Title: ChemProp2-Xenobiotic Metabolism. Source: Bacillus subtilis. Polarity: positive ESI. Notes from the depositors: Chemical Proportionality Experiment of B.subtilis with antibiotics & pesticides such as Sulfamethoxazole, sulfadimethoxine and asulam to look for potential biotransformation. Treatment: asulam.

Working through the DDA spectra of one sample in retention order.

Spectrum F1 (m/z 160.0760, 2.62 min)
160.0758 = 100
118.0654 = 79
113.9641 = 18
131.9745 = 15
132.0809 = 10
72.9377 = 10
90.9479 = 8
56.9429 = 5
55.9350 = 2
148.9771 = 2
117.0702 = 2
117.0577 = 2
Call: Ion C10H10NO+, likely [M+H]+ of C10H9NO; structure open. Likely class: Indoles and derivatives.
Assigned peaks: 160.0758 = C10H10NO+ precursor; 132.0809 = C9H10N+ (loss of CO); 118.0654 = C8H8N+ (loss of C2H2O)
Structure candidates for C10H9NO [M+H]+, most likely first: 3-Acetylindole, CC(=O)c1c[nH]c2ccccc12 (0.15); Indole-3-acetaldehyde, O=CCc1c[nH]c2ccccc12 (0.07); something else (0.78)

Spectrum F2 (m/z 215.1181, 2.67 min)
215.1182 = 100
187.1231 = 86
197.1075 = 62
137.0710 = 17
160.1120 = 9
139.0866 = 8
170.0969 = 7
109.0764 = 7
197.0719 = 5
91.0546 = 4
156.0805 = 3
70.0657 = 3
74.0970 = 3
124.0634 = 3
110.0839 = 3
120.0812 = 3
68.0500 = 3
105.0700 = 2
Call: The ion is C13H15N2O+.
Assigned peaks: 215.1182 = C13H15N2O+ precursor; 197.1075 = C13H13N2+ (loss of H2O); 187.1231 = C12H15N2+ (loss of CO); 170.0969 = C12H12N+ (loss of CH3NO); 160.1120 = C11H14N+ (loss of C2HNO); 139.0866 = C7H11N2O+ (loss of C6H4); 137.0710 = C7H9N2O+ (loss of C6H6); 109.0764 = C6H9N2+; 91.0546 = C7H7+

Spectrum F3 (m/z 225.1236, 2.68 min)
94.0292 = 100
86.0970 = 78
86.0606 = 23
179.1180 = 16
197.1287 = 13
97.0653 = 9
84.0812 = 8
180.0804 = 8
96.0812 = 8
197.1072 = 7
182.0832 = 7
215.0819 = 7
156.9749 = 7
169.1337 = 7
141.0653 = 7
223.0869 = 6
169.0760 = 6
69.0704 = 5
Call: Ion C11H17N2O3+, likely [M+H]+ of C11H16N2O3; structure open. Likely class: Carboxylic acids and derivatives.
Assigned peaks: 197.1287 = C10H17N2O2+ (loss of CO); 179.1180 = C10H15N2O+ (loss of CH2O2); 169.1337 = C9H17N2O+ (loss of C2O2); 141.0653 = C6H9N2O2+ (loss of C5H8O); 97.0653 = C6H9O+; 96.0812 = C6H10N+; 94.0292 = C5H4NO+; 86.0970 = C5H12N+; 86.0606 = C4H8NO+; 84.0812 = C5H10N+; 69.0704 = C5H9+
Structure candidates for C11H16N2O3 [M+H]+, most likely first: 3-methyl-2-(1H-pyrrole-2-carbonylamino)pentanoic acid, CCC(C)C(NC(=O)c1ccc[nH]1)C(=O)O (0.18); something else (0.82)

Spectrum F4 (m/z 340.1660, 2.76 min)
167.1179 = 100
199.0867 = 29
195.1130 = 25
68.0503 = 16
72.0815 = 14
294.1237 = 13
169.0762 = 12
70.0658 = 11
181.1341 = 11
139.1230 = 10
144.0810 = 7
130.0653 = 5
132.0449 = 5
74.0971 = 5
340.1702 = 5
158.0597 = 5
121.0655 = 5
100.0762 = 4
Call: Ion formula probably C19H22N3O3+.
Assigned peaks: 340.1702 = C19H22N3O3+ precursor; 294.1237 = C17H16N3O2+ (loss of C2H6O); 199.0867 = C12H11N2O+; 195.1130 = C10H15N2O2+; 181.1341 = C10H17N2O+; 169.0762 = C11H9N2+; 167.1179 = C9H15N2O+; 158.0597 = C10H8NO+; 144.0810 = C10H10N+; 139.1230 = C8H15N2+; 132.0449 = C8H6NO+; 130.0653 = C9H8N+; 121.0655 = C8H9O+; 100.0762 = C5H10NO+; 74.0971 = C4H12N+; 72.0815 = C4H10N+; 70.0658 = C4H8N+; 68.0503 = C4H6N+
Structure candidates for C19H21N3O3 [M+H]+, most likely first: CCC1N2C(=O)C3CCCN3C(=O)C2CC12C(=O)Nc1ccccc12 (0.16); something else (0.84)

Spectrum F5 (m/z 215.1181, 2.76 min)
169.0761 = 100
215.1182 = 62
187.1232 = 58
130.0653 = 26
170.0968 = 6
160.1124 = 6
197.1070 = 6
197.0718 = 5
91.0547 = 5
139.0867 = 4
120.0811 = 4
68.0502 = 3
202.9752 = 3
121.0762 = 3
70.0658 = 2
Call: The ion is C13H15N2O+.
Assigned peaks: 215.1182 = C13H15N2O+ precursor; 197.1070 = C13H13N2+ (loss of H2O); 187.1232 = C12H15N2+ (loss of CO); 170.0968 = C12H12N+ (loss of CH3NO); 169.0761 = C11H9N2+ (loss of C2H6O); 160.1124 = C11H14N+ (loss of C2HNO); 139.0867 = C7H11N2O+ (loss of C6H4); 130.0653 = C9H8N+ (loss of C4H7NO); 91.0547 = C7H7+
